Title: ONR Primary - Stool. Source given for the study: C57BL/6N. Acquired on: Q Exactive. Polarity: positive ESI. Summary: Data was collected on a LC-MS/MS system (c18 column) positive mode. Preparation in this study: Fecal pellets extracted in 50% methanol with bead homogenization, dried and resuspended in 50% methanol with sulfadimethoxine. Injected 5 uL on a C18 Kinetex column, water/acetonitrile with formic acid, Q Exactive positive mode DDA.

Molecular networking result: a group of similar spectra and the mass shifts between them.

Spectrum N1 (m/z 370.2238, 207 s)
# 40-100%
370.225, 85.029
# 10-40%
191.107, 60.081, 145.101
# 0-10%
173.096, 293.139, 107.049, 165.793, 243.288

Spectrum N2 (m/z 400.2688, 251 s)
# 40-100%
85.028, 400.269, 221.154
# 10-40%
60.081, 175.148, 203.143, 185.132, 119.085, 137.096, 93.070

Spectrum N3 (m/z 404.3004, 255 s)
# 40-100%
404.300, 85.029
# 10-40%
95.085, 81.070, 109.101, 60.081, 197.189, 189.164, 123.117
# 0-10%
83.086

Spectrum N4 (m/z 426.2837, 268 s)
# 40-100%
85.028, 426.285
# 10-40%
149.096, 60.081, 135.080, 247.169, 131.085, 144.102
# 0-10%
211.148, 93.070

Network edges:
N4 - N2: 26.015 (+C2H2)
N3 - N2: 4.032 (+H4)
N2 - N1: 30.045 (+C2H6)

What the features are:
N4: Level 3: CAR 16:3;O2 | C23H39NO6 | [M+H]+.
N2: acylcarnitine; CAR 14:2;O2; C21H37NO6; [M+H]+.
N3: [M+H]+ of CAR 14:0;O2, C21H41NO6 (rule-based lipid annotation).
N1: Main product ions: 293.139 C16H21O5+, 191.107 C12H15O2+, 173.096 C12H13O+, 145.101 C11H13+, 85.029 C4H5O2+, 60.081 C3H10N+. Lipid: CAR 12:3;O2 (C19H31NO6, [M+H]+).
